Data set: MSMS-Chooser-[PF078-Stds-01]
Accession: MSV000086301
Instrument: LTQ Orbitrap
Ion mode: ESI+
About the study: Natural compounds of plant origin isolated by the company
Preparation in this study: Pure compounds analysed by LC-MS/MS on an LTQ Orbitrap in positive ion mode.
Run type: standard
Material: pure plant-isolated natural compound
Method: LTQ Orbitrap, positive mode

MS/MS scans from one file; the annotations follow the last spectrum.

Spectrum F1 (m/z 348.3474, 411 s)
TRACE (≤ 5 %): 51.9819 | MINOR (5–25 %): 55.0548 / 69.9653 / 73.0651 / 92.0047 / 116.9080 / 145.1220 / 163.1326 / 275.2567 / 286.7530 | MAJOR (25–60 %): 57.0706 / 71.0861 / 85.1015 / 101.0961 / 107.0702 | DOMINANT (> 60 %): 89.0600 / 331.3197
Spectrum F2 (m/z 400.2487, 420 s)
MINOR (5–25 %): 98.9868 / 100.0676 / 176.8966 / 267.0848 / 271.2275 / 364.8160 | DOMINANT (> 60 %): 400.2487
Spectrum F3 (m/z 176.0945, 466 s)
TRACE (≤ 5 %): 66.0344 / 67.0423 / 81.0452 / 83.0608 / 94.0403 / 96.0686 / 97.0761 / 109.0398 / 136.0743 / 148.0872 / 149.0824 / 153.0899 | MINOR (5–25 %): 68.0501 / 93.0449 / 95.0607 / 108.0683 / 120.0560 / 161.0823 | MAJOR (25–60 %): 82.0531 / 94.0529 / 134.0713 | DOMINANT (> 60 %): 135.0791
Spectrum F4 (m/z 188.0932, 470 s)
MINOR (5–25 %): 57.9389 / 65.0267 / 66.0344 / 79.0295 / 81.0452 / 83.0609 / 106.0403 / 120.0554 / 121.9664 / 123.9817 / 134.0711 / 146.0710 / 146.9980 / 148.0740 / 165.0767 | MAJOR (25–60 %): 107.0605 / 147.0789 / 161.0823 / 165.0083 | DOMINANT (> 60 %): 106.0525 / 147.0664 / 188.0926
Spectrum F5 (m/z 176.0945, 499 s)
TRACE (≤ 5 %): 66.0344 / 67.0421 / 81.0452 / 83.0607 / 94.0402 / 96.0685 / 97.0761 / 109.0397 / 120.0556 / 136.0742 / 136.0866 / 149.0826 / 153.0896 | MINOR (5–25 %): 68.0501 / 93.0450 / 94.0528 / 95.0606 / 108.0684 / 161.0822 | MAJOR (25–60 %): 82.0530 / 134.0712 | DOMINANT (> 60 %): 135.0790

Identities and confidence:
F1 (348.3474): Ion C20H46NO3+, likely [M+NH4]+ of C20H42O3; structure open. Likely class: Organooxygen compounds. Confidence 0.97.
Ranked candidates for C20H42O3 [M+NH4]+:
0.44 1-[2-(2-butoxyethoxy)ethoxy]dodecane, CCCCCCCCCCCCOCCOCCOCCCC
0.56 not listed
Assigned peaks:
m/z 55.0548 C4H7+
m/z 57.0706 C4H9+
m/z 71.0861 C5H11+
m/z 73.0651 C4H9O+
m/z 85.1015 C6H13+
m/z 101.0961 C6H13O+
m/z 107.0702 C4H11O3+
m/z 145.1220 C8H17O2+
m/z 163.1326 C8H19O3+ (C12H27N lost)
m/z 275.2567 C16H35O3+ (C4H11N lost)
m/z 331.3197 C20H43O3+ (NH3 lost)
F2 (400.2487): No confident match or formula.
F3 (176.0945): Composition C8H10N5+; not identified further.
Assigned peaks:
m/z 68.0501 C4H6N+ (C4H4N4 lost)
m/z 93.0449 C5H5N2+ (C3H5N3 lost)
m/z 94.0403 C4H4N3+ (C4H6N2 lost)
m/z 94.0529 C5H6N2+•
m/z 95.0607 C5H7N2+ (C3H3N3 lost)
m/z 120.0560 C6H6N3+ (C2H4N2 lost)
m/z 134.0713 C7H8N3+ (CH2N2 lost)
m/z 135.0791 C7H9N3+•
F4 (188.0932): Composition C9H10N5+; not identified further.
Assigned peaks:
m/z 65.0267 C4H3N+•
m/z 66.0344 C4H4N+ (C5H6N4 lost)
m/z 79.0295 C4H3N2+ (C5H7N3 lost)
m/z 81.0452 C4H5N2+ (C5H5N3 lost)
m/z 83.0609 C4H7N2+ (C5H3N3 lost)
m/z 106.0403 C5H4N3+ (C4H6N2 lost)
m/z 106.0525 C6H6N2+•
m/z 107.0605 C6H7N2+ (C3H3N3 lost)
m/z 120.0554 C6H6N3+ (C3H4N2 lost)
m/z 134.0711 C7H8N3+ (C2H2N2 lost)
m/z 146.0710 C8H8N3+ (CH2N2 lost)
m/z 147.0664 C7H7N4+ (C2H3N lost)
m/z 147.0789 C8H9N3+•
m/z 148.0740 C7H8N4+•
m/z 161.0823 C8H9N4+ (HCN lost)
m/z 188.0926 precursor
F5 (176.0945): Composition C8H10N5+; not identified further.
Assigned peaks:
m/z 68.0501 C4H6N+ (C4H4N4 lost)
m/z 93.0450 C5H5N2+ (C3H5N3 lost)
m/z 94.0528 C5H6N2+•
m/z 95.0606 C5H7N2+ (C3H3N3 lost)
m/z 120.0556 C6H6N3+ (C2H4N2 lost)
m/z 134.0712 C7H8N3+ (CH2N2 lost)
m/z 135.0790 C7H9N3+•
